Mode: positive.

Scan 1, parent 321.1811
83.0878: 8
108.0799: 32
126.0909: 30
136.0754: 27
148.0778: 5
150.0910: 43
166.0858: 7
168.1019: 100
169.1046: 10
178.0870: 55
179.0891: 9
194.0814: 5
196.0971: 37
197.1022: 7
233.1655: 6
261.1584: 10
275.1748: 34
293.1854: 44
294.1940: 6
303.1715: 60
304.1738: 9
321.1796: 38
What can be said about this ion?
Ion C17H25N2O4+, likely [M+H]+ of C17H24N2O4; structure open. (p = 0.90). Observed at 2.7 min.
Peak formulas, by exact mass: 108.0799 = C7H10N+ | 126.0909 = C7H12NO+ | 136.0754 = C8H10NO+ | 150.0910 = C9H12NO+ | 166.0858 = C9H12NO2+ | 168.1019 = C9H14NO2+ | 194.0814 = C10H12NO3+ | 196.0971 = C10H14NO3+ | 233.1655 = C14H21N2O+ (loss of C3H4O3) | 261.1584 = C15H21N2O2+ (loss of C2H4O2) | 275.1748 = C16H23N2O2+ (loss of CH2O2) | 293.1854 = C16H25N2O3+ (loss of CO) | 321.1796 = C17H25N2O4+ precursor

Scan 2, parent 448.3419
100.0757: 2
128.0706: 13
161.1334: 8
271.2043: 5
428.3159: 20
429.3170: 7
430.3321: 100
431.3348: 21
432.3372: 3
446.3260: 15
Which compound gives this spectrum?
Composition C27H46NO4+; not identified further. Likely class: Steroids and steroid derivatives. (p = 1.00). Observed at 3.0 min.
Peak formulas, by exact mass: 128.0706 = C6H10NO2+ | 271.2043 = C19H27O+ | 430.3321 = C27H44NO3+ (loss of H2O)

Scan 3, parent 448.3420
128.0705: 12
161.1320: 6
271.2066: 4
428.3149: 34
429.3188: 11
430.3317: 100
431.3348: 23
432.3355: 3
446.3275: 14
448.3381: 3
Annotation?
Composition C27H46NO4+; not identified further. Likely class: Steroids and steroid derivatives. (p = 1.00). Observed at 3.0 min.
Peak formulas, by exact mass: 128.0705 = C6H10NO2+ | 161.1320 = C12H17+ | 430.3317 = C27H44NO3+ (loss of H2O) | 448.3381 = C27H46NO4+ precursor

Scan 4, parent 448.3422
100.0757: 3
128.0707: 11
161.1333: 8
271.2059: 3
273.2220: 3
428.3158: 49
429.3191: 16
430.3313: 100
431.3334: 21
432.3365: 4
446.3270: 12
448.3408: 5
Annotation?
Composition C27H46NO4+; not identified further. Likely class: Steroids and steroid derivatives. (p = 1.00). Observed at 3.0 min.
Peak formulas, by exact mass: 128.0707 = C6H10NO2+ | 430.3313 = C27H44NO3+ (loss of H2O) | 448.3408 = C27H46NO4+ precursor

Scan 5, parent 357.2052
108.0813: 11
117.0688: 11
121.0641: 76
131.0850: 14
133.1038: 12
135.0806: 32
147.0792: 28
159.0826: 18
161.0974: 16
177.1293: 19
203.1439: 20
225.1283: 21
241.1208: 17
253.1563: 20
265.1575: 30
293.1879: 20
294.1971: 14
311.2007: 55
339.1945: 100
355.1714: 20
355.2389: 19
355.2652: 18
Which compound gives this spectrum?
Composition C22H29O4+; not identified further. Likely class: Steroids and steroid derivatives. (p = 1.00). Observed at 3.0 min.
Peak formulas, by exact mass: 117.0688 = C9H9+ | 121.0641 = C8H9O+ | 131.0850 = C10H11+ | 135.0806 = C9H11O+ | 147.0792 = C10H11O+ | 241.1208 = C16H17O2+ | 253.1563 = C18H21O+ | 265.1575 = C19H21O+ (loss of C3H8O3) | 293.1879 = C21H25O+ (loss of CH2O2 + H2O) | 294.1971 = C21H26O+• | 311.2007 = C21H27O2+ (loss of CH2O2) | 339.1945 = C22H27O3+ (loss of H2O)

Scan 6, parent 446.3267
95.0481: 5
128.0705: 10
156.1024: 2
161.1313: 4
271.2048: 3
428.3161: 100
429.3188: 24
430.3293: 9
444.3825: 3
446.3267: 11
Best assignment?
Composition C27H44NO4+; not identified further. Likely class: Steroids and steroid derivatives. (p = 1.00). Observed at 3.1 min.
Peak formulas, by exact mass: 95.0481 = C6H7O+ | 128.0705 = C6H10NO2+ | 161.1313 = C12H17+ | 428.3161 = C27H42NO3+ (loss of H2O) | 446.3267 = C27H44NO4+ precursor

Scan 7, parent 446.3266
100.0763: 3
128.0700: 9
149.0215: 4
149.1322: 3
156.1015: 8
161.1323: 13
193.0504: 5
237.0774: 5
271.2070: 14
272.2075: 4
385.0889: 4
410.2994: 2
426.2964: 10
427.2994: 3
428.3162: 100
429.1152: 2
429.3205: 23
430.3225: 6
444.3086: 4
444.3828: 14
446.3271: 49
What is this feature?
Composition C27H44NO4+; not identified further. Likely class: Steroids and steroid derivatives. (p = 1.00). Observed at 3.1 min.
Peak formulas, by exact mass: 128.0700 = C6H10NO2+ | 156.1015 = C8H14NO2+ | 161.1323 = C12H17+ | 428.3162 = C27H42NO3+ (loss of H2O) | 446.3271 = C27H44NO4+ precursor

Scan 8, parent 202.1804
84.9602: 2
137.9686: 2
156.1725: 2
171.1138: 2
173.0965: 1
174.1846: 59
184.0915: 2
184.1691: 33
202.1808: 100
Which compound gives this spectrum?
Ion C11H24NO2+, likely [M+H]+ of C11H23NO2; structure open. (p = 0.97). Observed at 3.2 min.
Peak formulas, by exact mass: 174.1846 = C10H24NO+ (loss of CO) | 184.1691 = C11H22NO+ (loss of H2O) | 202.1808 = C11H24NO2+ precursor
Structure candidates for C11H23NO2 [M+H]+, most likely first: CCCCCCCCN(C=O)CCO (in silico): 0.18 | none of these: 0.82

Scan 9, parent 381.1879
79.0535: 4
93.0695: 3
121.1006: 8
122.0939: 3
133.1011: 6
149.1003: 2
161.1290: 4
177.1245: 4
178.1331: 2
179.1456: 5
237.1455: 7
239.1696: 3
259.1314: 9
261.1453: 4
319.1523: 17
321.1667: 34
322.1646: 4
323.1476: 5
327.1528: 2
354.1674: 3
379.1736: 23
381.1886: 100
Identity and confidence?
Ion C18H30NaO7+, likely [M+Na]+ of C18H30O7; structure open. (p = 0.95). Observed at 3.2 min.
Peak formulas, by exact mass: 79.0535 = C6H7+ | 93.0695 = C7H9+ | 121.1006 = C9H13+ | 133.1011 = C10H13+ | 177.1245 = C10H18NaO+ | 237.1455 = C12H22NaO3+ | 259.1314 = C16H19O3+ | 261.1453 = C14H22NaO3+ | 321.1667 = C16H26NaO5+ (loss of C2H4O2) | 381.1886 = C18H30NaO7+ precursor
Structure candidates for C18H30O7 [M+Na]+, most likely first: 2-[6-(2,4-diacetyloxybutyl)-3-methyloxan-2-yl]ethyl acetate, CC(=O)OCCC(CC1CCC(C)C(CCOC(C)=O)O1)OC(C)=O: 0.15 | none of these: 0.85

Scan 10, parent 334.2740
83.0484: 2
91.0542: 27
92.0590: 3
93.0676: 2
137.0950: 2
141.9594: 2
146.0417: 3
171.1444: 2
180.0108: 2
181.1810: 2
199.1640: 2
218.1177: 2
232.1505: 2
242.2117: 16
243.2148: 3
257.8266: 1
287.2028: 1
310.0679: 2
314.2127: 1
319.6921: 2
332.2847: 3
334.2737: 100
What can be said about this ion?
Composition C21H36NO2+; not identified further. (p = 0.94). Observed at 3.2 min.
Peak formulas, by exact mass: 83.0484 = C5H7O+ | 91.0542 = C7H7+ | 137.0950 = C9H13O+ | 242.2117 = C14H28NO2+ (loss of C7H8) | 334.2737 = C21H36NO2+ precursor
Structure candidates, most likely first: benzyl-(2-decoxy-2-oxoethyl)-dimethylazanium, CCCCCCCCCCOC(=O)C[N+](C)(C)Cc1ccccc1 as [M]+: 0.20 | benzyl N-tridecylcarbamate, CCCCCCCCCCCCCNC(=O)OCc1ccccc1 as [M+H]+: 0.17 | benzyl-dimethyl-(3-nonoxy-3-oxopropyl)azanium, CCCCCCCCCOC(=O)CC[N+](C)(C)Cc1ccccc1 as [M]+: 0.03 | none of these: 0.60

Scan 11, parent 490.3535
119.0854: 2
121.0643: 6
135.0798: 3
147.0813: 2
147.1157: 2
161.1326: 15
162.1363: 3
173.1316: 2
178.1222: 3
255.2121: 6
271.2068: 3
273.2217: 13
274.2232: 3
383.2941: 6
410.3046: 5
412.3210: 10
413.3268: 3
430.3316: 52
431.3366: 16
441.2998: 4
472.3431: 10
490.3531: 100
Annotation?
Composition C29H48NO5+; not identified further. Likely class: Steroids and steroid derivatives. (p = 1.00). Observed at 3.2 min.
Peak formulas, by exact mass: 119.0854 = C9H11+ | 121.0643 = C8H9O+ | 135.0798 = C9H11O+ | 147.1157 = C11H15+ | 161.1326 = C12H17+ | 173.1316 = C13H17+ | 178.1222 = C11H16NO+ | 273.2217 = C19H29O+ | 383.2941 = C26H39O2+ | 410.3046 = C27H40NO2+ (loss of C2H8O3) | 412.3210 = C27H42NO2+ (loss of C2H6O3) | 430.3316 = C27H44NO3+ (loss of C2H4O2) | 441.2998 = C28H41O4+ (loss of CH7NO) | 472.3431 = C29H46NO4+ (loss of H2O) | 490.3531 = C29H48NO5+ precursor

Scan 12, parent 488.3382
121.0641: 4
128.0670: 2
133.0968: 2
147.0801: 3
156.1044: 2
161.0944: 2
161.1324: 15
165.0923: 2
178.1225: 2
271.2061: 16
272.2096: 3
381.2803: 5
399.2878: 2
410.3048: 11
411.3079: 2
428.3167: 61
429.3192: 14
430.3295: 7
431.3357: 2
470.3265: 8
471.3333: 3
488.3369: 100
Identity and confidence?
Ion C29H46NO5+, likely [M+H]+ of C29H45NO5; structure open. (p = 0.95). Observed at 3.3 min.
Peak formulas, by exact mass: 121.0641 = C8H9O+ | 147.0801 = C10H11O+ | 161.1324 = C12H17+ | 271.2061 = C19H27O+ | 410.3048 = C27H40NO2+ (loss of C2H6O3) | 428.3167 = C27H42NO3+ (loss of C2H4O2) | 430.3295 = C27H44NO3+ (loss of C2H2O2) | 470.3265 = C29H44NO4+ (loss of H2O) | 488.3369 = C29H46NO5+ precursor

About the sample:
Sample origin: Homo sapiens
Instrument: maXis
Study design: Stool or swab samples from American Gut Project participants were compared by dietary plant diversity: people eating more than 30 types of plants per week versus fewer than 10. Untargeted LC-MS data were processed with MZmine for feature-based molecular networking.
Sample metadata: method: maXis QTOF LC-MS
Dataset: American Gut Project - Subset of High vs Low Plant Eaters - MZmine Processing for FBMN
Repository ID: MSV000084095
